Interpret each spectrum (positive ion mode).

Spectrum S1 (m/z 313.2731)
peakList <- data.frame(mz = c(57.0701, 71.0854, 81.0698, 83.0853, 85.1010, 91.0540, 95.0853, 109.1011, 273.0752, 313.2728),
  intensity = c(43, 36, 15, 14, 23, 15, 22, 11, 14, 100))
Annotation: The ion is C19H37O3+. Class: Glycerolipids. Estimated probability 1.00. RT 496 s.
Peak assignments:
  57.0701 C4H9+
  71.0854 C5H11+
  81.0698 C6H9+
  83.0853 C6H11+
  85.1010 C6H13+
  91.0540 C7H7+
  95.0853 C7H11+
  109.1011 C8H13+
  313.2728 C19H37O3+ precursor

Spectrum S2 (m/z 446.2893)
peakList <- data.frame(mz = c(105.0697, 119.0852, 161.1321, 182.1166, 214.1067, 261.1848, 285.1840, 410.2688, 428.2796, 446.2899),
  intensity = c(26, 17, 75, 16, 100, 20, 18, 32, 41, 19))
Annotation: Level 3: related to the [M+H]+ ion of a known compound, CCC(C)c1c(O)c(C(=O)C2C3C(C)CC(C)CC3C=CC2C2(C)OC2C)c(O)n1C, with +O (+15.9949 Da). That gives C26H39NO5 ([M+H]+). The formula is firmer than the structure. RT 498 s.
Peak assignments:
  105.0697 C8H9+
  119.0852 C9H11+
  161.1321 C12H17+
  182.1166 C10H16NO2+
  214.1067 C10H16NO4+
  261.1848 C17H25O2+ (C9H15NO3 lost)
  285.1840 C19H25O2+ (C7H15NO3 lost)
  410.2688 C26H36NO3+ (2 H2O lost)
  428.2796 C26H38NO4+ (H2O lost)
  446.2899 C26H40NO5+ precursor

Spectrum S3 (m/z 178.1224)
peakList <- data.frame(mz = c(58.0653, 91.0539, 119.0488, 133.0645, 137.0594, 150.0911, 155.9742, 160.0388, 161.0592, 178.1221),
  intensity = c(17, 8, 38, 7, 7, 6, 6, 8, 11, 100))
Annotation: The ion is C11H16NO+. Estimated probability 0.96. RT 494 s.
Possible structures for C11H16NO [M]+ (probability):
  (2-formylphenyl)methyl-trimethylazanium, C[N+](C)(C)Cc1ccccc1C=O 0.25
  trimethyl(phenacyl)azanium, C[N+](C)(C)CC(=O)c1ccccc1 0.04
  (3-formylphenyl)methyl-trimethylazanium, C[N+](C)(C)Cc1cccc(C=O)c1 0.03
  none of these 0.68
Peak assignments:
  58.0653 C3H8N+ (C8H8O lost)
  91.0539 C7H7+ (C4H9NO lost)
  119.0488 C8H7O+ (C3H9N lost)
  133.0645 C9H9O+ (C2H7N lost)
  150.0911 C9H12NO+ (C2H4 lost)
  178.1221 C11H16NO+ precursor

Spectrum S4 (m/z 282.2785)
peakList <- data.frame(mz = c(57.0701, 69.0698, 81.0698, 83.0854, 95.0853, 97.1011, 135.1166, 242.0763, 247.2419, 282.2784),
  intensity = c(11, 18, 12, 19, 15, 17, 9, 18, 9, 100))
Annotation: The ion is C18H36NO+. Class: Fatty Acyls. Estimated probability 0.99. RT 496 s.
Peak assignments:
  57.0701 C4H9+
  69.0698 C5H9+
  81.0698 C6H9+
  83.0854 C6H11+ (C12H25NO lost)
  95.0853 C7H11+ (C11H25NO lost)
  97.1011 C7H13+ (C11H23NO lost)
  135.1166 C10H15+ (C8H21NO lost)
  247.2419 C18H31+ (H2O + NH3 lost)
  282.2784 C18H36NO+ precursor

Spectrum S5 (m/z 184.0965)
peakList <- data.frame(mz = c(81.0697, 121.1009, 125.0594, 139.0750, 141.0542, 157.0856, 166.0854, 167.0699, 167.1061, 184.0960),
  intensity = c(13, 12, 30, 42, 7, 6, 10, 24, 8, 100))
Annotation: The ion is C9H14NO3+. Estimated probability 1.00. RT 496 s.
Peak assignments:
  81.0697 C6H9+ (C3H5NO3 lost)
  125.0594 C7H9O2+ (C2H5NO lost)
  139.0750 C8H11O2+ (CH3NO lost)
  141.0542 C7H9O3+ (C2H5N lost)
  157.0856 C8H13O3+ (HCN lost)
  166.0854 C9H12NO2+ (H2O lost)
  167.0699 C9H11O3+ (NH3 lost)
  184.0960 C9H14NO3+ precursor

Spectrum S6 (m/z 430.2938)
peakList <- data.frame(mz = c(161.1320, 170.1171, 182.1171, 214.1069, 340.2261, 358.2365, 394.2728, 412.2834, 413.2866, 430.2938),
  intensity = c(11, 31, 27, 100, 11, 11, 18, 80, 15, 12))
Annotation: Level 2: C26H39NO4 | [M+H]+ | n1(C)c(O)c(C(=O)C2C3C(C)CC(C)CC3C=CC2C2(C)OC2C)c(O)c1C(C)CC. RT 500 s.
Peak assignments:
  161.1320 C12H17+
  170.1171 C9H16NO2+ (*c1c(O)c(C(C)CC)n(C)c1O)
  182.1171 C10H16NO2+
  214.1069 C10H16NO4+
  340.2261 C22H30NO2+ (C4H10O2 lost)
  358.2365 C22H32NO3+ (*C1C=CC2CC(C)CC(C)C2C1C(=O)c1c(O)c(C(C)CC)n(C)c1O)
  394.2728 C26H36NO2+ (2 H2O lost)
  412.2834 C26H38NO3+ (H2O lost)
  430.2938 C26H40NO4+ precursor

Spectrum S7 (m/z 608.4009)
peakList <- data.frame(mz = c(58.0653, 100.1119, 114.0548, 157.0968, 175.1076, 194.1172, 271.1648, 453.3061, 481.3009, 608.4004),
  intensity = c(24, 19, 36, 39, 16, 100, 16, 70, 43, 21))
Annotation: C31H54N5O7+; most likely C31H53N5O7 as [M+H]+. No structure assigned. Class: Peptidomimetics. Estimated probability 1.00. RT 482 s.
Possible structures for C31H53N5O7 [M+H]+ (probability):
  CCC(C)C1NC(=O)C2CCCN2C(=O)C(C(C)CC)OC(=O)CCNC(=O)C(C)N(C)C(=O)C(C(C)CC)N(C)C1=O 0.07
  CCC(C)C1N=C(O)C2CCCN2C(=O)C(CC(C)C)OC(=O)CCN=C(O)C(C)N(C)C(=O)C(C(C)CC)N(C)C1=O 0.06
  none of these 0.87
Peak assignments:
  58.0653 C3H8N+
  100.1119 C6H14N+
  114.0548 C5H8NO2+
  157.0968 C7H13N2O2+
  175.1076 C7H15N2O3+
  194.1172 C11H16NO2+
  271.1648 C13H23N2O4+
  453.3061 C23H41N4O5+ (C8H13NO2 lost)
  481.3009 C24H41N4O6+ (C7H13NO lost)
  608.4004 C31H54N5O7+ precursor

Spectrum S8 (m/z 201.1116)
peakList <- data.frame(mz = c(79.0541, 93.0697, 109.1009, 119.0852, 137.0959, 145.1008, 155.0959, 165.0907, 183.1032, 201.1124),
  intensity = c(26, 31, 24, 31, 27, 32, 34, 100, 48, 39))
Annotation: The ion is C10H17O4+. Estimated probability 0.99. RT 499 s.
Possible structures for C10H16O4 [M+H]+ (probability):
  CC1(O)CCC2C(CO)C(=O)OCC21 0.04
  4-(2,2-dimethyl-5-oxooxolan-3-yl)butanoic acid, CC1(C)OC(=O)CC1CCCC(=O)O 0.04
  none of these 0.92
Peak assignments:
  79.0541 C6H7+ (C4H10O4 lost)
  93.0697 C7H9+ (C3H8O4 lost)
  109.1009 C8H13+ (C2H4O4 lost)
  119.0852 C9H11+ (CH6O4 lost)
  137.0959 C9H13O+ (CH2O2 + H2O lost)
  165.0907 C10H13O2+ (2 H2O lost)
  201.1124 C10H17O4+ precursor

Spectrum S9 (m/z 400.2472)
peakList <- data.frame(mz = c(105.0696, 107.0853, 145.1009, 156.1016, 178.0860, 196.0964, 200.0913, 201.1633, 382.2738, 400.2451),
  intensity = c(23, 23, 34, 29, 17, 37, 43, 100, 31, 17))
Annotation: C24H34NO4+; most likely C24H33NO4 as [M+H]+. No structure assigned. Estimated probability 0.98. RT 491 s.
Possible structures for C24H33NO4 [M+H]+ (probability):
  CC=CC=CC1C=CC2CC(C)CCC2C1(C)C(=O)C1C(=O)NC(C(C)O)C1=O 0.17
  CC=CC=CC1C=CC2CC(C)CCC2C1(C)C(=O)C1=C(O)C(CO)N(C)C1=O (in silico) 0.07
  none of these 0.76
Peak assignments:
  105.0696 C8H9+
  107.0853 C8H11+
  145.1009 C11H13+
  156.1016 C8H14NO2+
  178.0860 C10H12NO2+
  196.0964 C10H14NO3+
  200.0913 C9H14NO4+
  201.1633 C15H21+ (C9H13NO4 lost)
  400.2451 C24H34NO4+ precursor

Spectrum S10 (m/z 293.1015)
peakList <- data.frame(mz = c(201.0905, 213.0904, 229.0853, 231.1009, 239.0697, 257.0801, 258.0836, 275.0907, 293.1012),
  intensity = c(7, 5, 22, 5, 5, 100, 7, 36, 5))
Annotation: Altenuene, C15H16O6, [M+H]+, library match (level 2). SMILES COc1cc(O)c2c(c1)C1=CC(O)C(O)CC1(C)OC2=O. Compound class: Organoheterocyclic compounds > Benzopyrans. RT 498 s.
Peak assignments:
  201.0905 C13H13O2+ (C2H4O4 lost)
  213.0904 C14H13O2+ (CH4O4 lost)
  229.0853 C14H13O3+ (CH2O2 + H2O lost)
  231.1009 C14H15O3+ (CH2O3 lost)
  239.0697 C15H11O3+ (3 H2O lost)
  257.0801 C15H13O4+ (2 H2O lost)
  275.0907 C15H15O5+ (H2O lost)
  293.1012 C15H17O6+ precursor

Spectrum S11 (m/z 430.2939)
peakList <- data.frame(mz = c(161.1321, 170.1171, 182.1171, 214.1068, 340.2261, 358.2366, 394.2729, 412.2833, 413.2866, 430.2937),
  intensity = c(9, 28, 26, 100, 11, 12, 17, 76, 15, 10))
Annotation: [M+H]+ of C26H39NO4; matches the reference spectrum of CCC(C)c1c(O)c(C(=O)C2C3C(C)CC(C)CC3C=CC2C2(C)OC2C)c(O)n1C. RT 489 s.
Peak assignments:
  161.1321 C12H17+
  170.1171 C9H16NO2+ (*c1c(O)c(C(C)CC)n(C)c1O)
  182.1171 C10H16NO2+
  214.1068 C10H16NO4+
  340.2261 C22H30NO2+ (C4H10O2 lost)
  358.2366 C22H32NO3+ (*C1C=CC2CC(C)CC(C)C2C1C(=O)c1c(O)c(C(C)CC)n(C)c1O)
  394.2729 C26H36NO2+ (2 H2O lost)
  412.2833 C26H38NO3+ (H2O lost)
  430.2937 C26H40NO4+ precursor

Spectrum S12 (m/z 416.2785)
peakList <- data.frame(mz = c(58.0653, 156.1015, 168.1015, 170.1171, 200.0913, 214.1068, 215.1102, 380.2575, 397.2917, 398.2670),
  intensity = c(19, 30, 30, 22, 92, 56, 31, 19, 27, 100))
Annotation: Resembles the [M+H]+ spectrum of a known compound (CCC(C)c1c(O)c(C(=O)C2C3C(C)CC(C)CC3C=CC2C2(C)OC2C)c(O)n1C, m/z 430.2952); the precursor differs by -CH2. Ion C25H38NO4+, neutral C25H37NO4. The scaffold is a hypothesis. RT 486 s.
Peak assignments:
  156.1015 C8H14NO2+
  168.1015 C9H14NO2+
  170.1171 C9H16NO2+
  200.0913 C9H14NO4+
  214.1068 C10H16NO4+
  380.2575 C25H34NO2+ (2 H2O lost)
  398.2670 C25H36NO3+ (H2O lost)

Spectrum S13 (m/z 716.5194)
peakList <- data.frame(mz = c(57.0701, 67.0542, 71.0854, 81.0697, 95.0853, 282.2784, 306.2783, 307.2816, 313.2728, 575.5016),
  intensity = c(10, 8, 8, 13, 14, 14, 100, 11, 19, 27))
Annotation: Lipid PE 34:2 (C39H74NO8P, [M+H]+); chains and positions are not fixed. Estimated probability 0.96. RT 483 s.
Peak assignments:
  57.0701 C4H9+
  67.0542 C5H7+
  71.0854 C5H11+
  81.0697 C6H9+
  95.0853 C7H11+
  282.2784 C18H36NO+
  306.2783 C20H36NO+
  313.2728 C19H37O3+
  575.5016 C37H67O4+ (C2H8NO4P lost)

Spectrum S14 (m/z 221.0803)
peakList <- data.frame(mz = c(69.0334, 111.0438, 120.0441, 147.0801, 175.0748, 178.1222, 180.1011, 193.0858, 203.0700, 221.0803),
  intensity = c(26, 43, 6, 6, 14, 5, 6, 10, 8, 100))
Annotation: The ion is C12H13O4+. Possibly formed in the source. Estimated probability 0.99. RT 496 s.
Peak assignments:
  69.0334 C4H5O+ (C8H8O3 lost)
  111.0438 C6H7O2+ (C6H6O2 lost)
  147.0801 C10H11O+ (C2H2O3 lost)
  175.0748 C11H11O2+ (CH2O2 lost)
  193.0858 C11H13O3+ (CO lost)
  203.0700 C12H11O3+ (H2O lost)
  221.0803 C12H13O4+ precursor

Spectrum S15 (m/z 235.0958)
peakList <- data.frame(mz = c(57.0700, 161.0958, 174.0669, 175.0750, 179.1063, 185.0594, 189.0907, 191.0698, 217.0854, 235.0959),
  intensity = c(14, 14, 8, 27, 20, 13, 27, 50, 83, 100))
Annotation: C13H15O4+; most likely C13H14O4 as [M+H]+. No structure assigned. Estimated probability 0.84. RT 503 s.
Peak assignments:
  57.0700 C4H9+ (C9H6O4 lost)
  161.0958 C11H13O+ (C2H2O3 lost)
  175.0750 C11H11O2+ (C2H4O2 lost)
  179.1063 C11H15O2+ (C2O2 lost)
  185.0594 C12H9O2+ (CH6O2 lost)
  189.0907 C12H13O2+ (CH2O2 lost)
  191.0698 C11H11O3+ (C2H4O lost)
  217.0854 C13H13O3+ (H2O lost)
  235.0959 C13H15O4+ precursor

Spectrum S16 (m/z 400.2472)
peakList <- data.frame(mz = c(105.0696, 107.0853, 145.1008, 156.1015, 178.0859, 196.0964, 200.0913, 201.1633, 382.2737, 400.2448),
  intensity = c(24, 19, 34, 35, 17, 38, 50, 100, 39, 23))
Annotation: C24H34NO4+; most likely C24H33NO4 as [M+H]+. No structure assigned. Estimated probability 0.98. RT 502 s.
Possible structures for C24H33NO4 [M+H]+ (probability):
  CC=CC=CC1C=CC2CC(C)CCC2C1(C)C(=O)C1C(=O)NC(C(C)O)C1=O 0.17
  CC=CC=CC1C=CC2CC(C)CCC2C1(C)C(=O)C1=C(O)C(CO)N(C)C1=O (in silico) 0.07
  none of these 0.76
Peak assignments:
  105.0696 C8H9+
  107.0853 C8H11+
  145.1008 C11H13+
  156.1015 C8H14NO2+
  178.0859 C10H12NO2+
  196.0964 C10H14NO3+
  200.0913 C9H14NO4+
  201.1633 C15H21+ (C9H13NO4 lost)
  400.2448 C24H34NO4+ precursor

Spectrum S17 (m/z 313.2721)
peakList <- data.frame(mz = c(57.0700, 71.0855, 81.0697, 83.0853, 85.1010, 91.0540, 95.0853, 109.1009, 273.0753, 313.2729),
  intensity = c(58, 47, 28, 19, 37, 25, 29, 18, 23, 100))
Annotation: The ion is C19H37O3+. Class: Glycerolipids. Estimated probability 1.00. RT 482 s.
Peak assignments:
  57.0700 C4H9+
  71.0855 C5H11+
  81.0697 C6H9+
  83.0853 C6H11+
  85.1010 C6H13+
  91.0540 C7H7+
  95.0853 C7H11+
  109.1009 C8H13+
  313.2729 C19H37O3+ precursor

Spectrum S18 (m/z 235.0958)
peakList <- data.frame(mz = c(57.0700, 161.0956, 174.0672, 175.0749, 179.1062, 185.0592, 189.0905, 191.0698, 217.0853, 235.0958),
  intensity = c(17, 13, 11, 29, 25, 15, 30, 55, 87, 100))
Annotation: C13H15O4+; most likely C13H14O4 as [M+H]+. No structure assigned. Estimated probability 0.84. RT 492 s.
Peak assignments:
  57.0700 C4H9+ (C9H6O4 lost)
  161.0956 C11H13O+ (C2H2O3 lost)
  174.0672 C11H10O2+•
  175.0749 C11H11O2+ (C2H4O2 lost)
  179.1062 C11H15O2+ (C2O2 lost)
  185.0592 C12H9O2+ (CH6O2 lost)
  189.0905 C12H13O2+ (CH2O2 lost)
  191.0698 C11H11O3+ (C2H4O lost)
  217.0853 C13H13O3+ (H2O lost)
  235.0958 C13H15O4+ precursor

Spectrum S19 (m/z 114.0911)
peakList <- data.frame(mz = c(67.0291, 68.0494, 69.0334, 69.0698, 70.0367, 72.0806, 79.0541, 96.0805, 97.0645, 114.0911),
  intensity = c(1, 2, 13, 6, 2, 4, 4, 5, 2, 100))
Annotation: The ion is C6H12NO+. Estimated probability 1.00. RT 485 s.
Peak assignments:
  68.0494 C4H6N+ (C2H6O lost)
  69.0334 C4H5O+ (C2H7N lost)
  69.0698 C5H9+ (CH3NO lost)
  72.0806 C4H10N+ (C2H2O lost)
  79.0541 C6H7+ (H2O + NH3 lost)
  96.0805 C6H10N+ (H2O lost)
  97.0645 C6H9O+ (NH3 lost)
  114.0911 C6H12NO+ precursor

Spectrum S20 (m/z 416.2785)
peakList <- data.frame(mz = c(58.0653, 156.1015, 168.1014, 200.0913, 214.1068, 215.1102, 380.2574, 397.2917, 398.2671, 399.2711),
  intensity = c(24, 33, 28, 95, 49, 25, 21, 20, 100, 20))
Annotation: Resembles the [M+H]+ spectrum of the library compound (CCC(C)c1c(O)c(C(=O)C2C3C(C)CC(C)CC3C=CC2C2(C)OC2C)c(O)n1C, m/z 430.2952); the precursor differs by -CH2. That gives C25H37NO4 ([M+H]+). Treat the relationship as a lead only. RT 497 s.
Peak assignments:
  156.1015 C8H14NO2+
  168.1014 C9H14NO2+
  200.0913 C9H14NO4+
  214.1068 C10H16NO4+
  380.2574 C25H34NO2+ (2 H2O lost)
  398.2671 C25H36NO3+ (H2O lost)

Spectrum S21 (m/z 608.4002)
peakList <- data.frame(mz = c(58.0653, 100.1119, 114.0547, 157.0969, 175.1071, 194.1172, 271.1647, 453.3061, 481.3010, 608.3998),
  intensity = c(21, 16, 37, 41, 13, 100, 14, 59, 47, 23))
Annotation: C31H54N5O7+; most likely C31H53N5O7 as [M+H]+. No structure assigned. Class: Peptidomimetics. Estimated probability 1.00. RT 493 s.
Possible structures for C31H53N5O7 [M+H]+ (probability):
  CCC(C)C1NC(=O)C2CCCN2C(=O)C(C(C)CC)OC(=O)CCNC(=O)C(C)N(C)C(=O)C(C(C)CC)N(C)C1=O 0.07
  CCC(C)C1N=C(O)C2CCCN2C(=O)C(CC(C)C)OC(=O)CCN=C(O)C(C)N(C)C(=O)C(C(C)CC)N(C)C1=O 0.06
  none of these 0.87
Peak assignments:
  58.0653 C3H8N+
  100.1119 C6H14N+
  114.0547 C5H8NO2+
  157.0969 C7H13N2O2+
  175.1071 C7H15N2O3+
  194.1172 C11H16NO2+
  271.1647 C13H23N2O4+
  453.3061 C23H41N4O5+ (C8H13NO2 lost)
  481.3010 C24H41N4O6+ (C7H13NO lost)
  608.3998 C31H54N5O7+ precursor

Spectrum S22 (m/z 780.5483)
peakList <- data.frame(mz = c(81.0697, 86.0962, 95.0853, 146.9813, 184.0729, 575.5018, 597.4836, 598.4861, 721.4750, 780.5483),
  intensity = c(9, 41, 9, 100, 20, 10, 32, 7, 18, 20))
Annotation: C42H80NNaO8P+; most likely C42H80NO8P as [M+Na]+. No structure assigned. Class: Glycerophospholipids. Estimated probability 0.97. RT 495 s.
Peak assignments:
  81.0697 C6H9+
  86.0962 C5H12N+
  95.0853 C7H11+
  146.9813 C2H5NaO4P+
  575.5018 C37H67O4+
  721.4750 C39H71NaO8P+ (C3H9N lost)
  780.5483 C42H80NNaO8P+ precursor

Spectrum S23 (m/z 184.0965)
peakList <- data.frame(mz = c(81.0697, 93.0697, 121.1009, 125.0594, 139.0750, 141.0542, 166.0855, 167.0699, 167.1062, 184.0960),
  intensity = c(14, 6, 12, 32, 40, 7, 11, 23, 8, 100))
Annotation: The ion is C9H14NO3+. Estimated probability 1.00. RT 485 s.
Possible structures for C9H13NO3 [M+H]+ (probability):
  3-Aipta, CC(=O)C1=C(O)C(C(C)C)NC1=O 0.18
  none of these 0.82
Peak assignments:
  81.0697 C6H9+ (C3H5NO3 lost)
  93.0697 C7H9+ (C2H5NO3 lost)
  125.0594 C7H9O2+ (C2H5NO lost)
  139.0750 C8H11O2+ (CH3NO lost)
  141.0542 C7H9O3+ (C2H5N lost)
  166.0855 C9H12NO2+ (H2O lost)
  167.0699 C9H11O3+ (NH3 lost)
  184.0960 C9H14NO3+ precursor

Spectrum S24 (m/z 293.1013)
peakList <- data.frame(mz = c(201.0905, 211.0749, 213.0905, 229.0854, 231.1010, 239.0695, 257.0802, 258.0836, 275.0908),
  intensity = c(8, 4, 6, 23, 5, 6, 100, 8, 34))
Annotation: Altenuene, C15H16O6, [M+H]+, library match (level 2). SMILES O(C)c1cc(O)c2c(c1)C1=CC(O)C(O)CC1(C)OC2=O. (Organoheterocyclic compounds > Benzopyrans). RT 487 s.
Peak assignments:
  201.0905 C13H13O2+ (C2H4O4 lost)
  211.0749 C14H11O2+ (CH6O4 lost)
  213.0905 C14H13O2+ (CH4O4 lost)
  229.0854 C14H13O3+ (CH2O2 + H2O lost)
  231.1010 C14H15O3+ (CH2O3 lost)
  239.0695 C15H11O3+ (3 H2O lost)
  257.0802 C15H13O4+ (2 H2O lost)
  275.0908 C15H15O5+ (H2O lost)

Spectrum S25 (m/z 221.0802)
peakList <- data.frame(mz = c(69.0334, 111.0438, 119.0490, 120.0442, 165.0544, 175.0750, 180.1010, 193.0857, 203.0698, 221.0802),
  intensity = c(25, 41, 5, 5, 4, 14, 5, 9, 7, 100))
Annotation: The ion is C12H13O4+. Possibly formed in the source. Estimated probability 0.99. RT 485 s.
Peak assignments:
  69.0334 C4H5O+ (C8H8O3 lost)
  111.0438 C6H7O2+ (C6H6O2 lost)
  119.0490 C8H7O+ (C4H6O3 lost)
  165.0544 C9H9O3+ (C3H4O lost)
  175.0750 C11H11O2+ (CH2O2 lost)
  193.0857 C11H13O3+ (CO lost)
  203.0698 C12H11O3+ (H2O lost)
  221.0802 C12H13O4+ precursor

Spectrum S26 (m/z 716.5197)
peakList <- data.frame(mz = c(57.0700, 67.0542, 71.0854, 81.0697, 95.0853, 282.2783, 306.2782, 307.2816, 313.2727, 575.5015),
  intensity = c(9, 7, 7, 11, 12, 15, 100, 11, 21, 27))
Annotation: Lipid PE 34:2 (C39H74NO8P, [M+H]+); chains and positions are not fixed. Estimated probability 0.96. RT 494 s.
Peak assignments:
  57.0700 C4H9+
  67.0542 C5H7+
  71.0854 C5H11+
  81.0697 C6H9+
  95.0853 C7H11+
  282.2783 C18H36NO+
  306.2782 C20H36NO+
  313.2727 C19H37O3+
  575.5015 C37H67O4+ (C2H8NO4P lost)

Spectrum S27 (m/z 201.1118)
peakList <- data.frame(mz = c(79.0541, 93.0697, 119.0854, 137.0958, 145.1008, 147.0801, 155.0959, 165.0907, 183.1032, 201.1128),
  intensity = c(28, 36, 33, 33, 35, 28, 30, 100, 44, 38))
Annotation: C10H17O4+; most likely C10H16O4 as [M+H]+. No structure assigned. Estimated probability 0.91. RT 483 s.
Peak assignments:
  79.0541 C6H7+ (C4H10O4 lost)
  93.0697 C7H9+ (C3H8O4 lost)
  119.0854 C9H11+ (CH6O4 lost)
  137.0958 C9H13O+ (CH2O2 + H2O lost)
  147.0801 C10H11O+ (3 H2O lost)
  165.0907 C10H13O2+ (2 H2O lost)
  201.1128 C10H17O4+ precursor

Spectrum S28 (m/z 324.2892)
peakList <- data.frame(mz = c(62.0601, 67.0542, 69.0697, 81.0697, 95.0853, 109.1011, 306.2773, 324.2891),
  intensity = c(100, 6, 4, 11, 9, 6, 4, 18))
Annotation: Lipid NAE 18:2 (C20H37NO2, [M+H]+); chains and positions are not fixed. Estimated probability 0.98. RT 490 s.
Peak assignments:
  62.0601 C2H8NO+
  67.0542 C5H7+
  69.0697 C5H9+
  81.0697 C6H9+
  95.0853 C7H11+
  109.1011 C8H13+
  324.2891 C20H38NO2+ precursor

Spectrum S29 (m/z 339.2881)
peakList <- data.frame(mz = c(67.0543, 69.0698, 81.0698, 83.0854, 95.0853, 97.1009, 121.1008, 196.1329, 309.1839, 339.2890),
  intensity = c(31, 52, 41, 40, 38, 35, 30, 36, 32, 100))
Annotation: The ion is C21H39O3+. Class: Glycerolipids. Estimated probability 1.00. RT 490 s.
Peak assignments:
  67.0543 C5H7+
  69.0698 C5H9+
  81.0698 C6H9+
  83.0854 C6H11+
  95.0853 C7H11+
  97.1009 C7H13+
  121.1008 C9H13+
  339.2890 C21H39O3+ precursor

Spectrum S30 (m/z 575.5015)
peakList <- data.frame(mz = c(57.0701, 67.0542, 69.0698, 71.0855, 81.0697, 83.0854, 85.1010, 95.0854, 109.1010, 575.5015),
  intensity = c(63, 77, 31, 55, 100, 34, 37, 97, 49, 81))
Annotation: The ion is C37H67O4+. Class: Glycerolipids. Estimated probability 1.00. RT 500 s.
Peak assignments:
  57.0701 C4H9+
  67.0542 C5H7+
  69.0698 C5H9+
  71.0855 C5H11+
  81.0697 C6H9+
  83.0854 C6H11+
  85.1010 C6H13+
  95.0854 C7H11+
  109.1010 C8H13+
  575.5015 C37H67O4+ precursor

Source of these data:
MS platform: Q Exactive
Method: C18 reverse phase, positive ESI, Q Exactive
Run type: blank
Title: Chemical and Genetic Fungal Diversity
Accession: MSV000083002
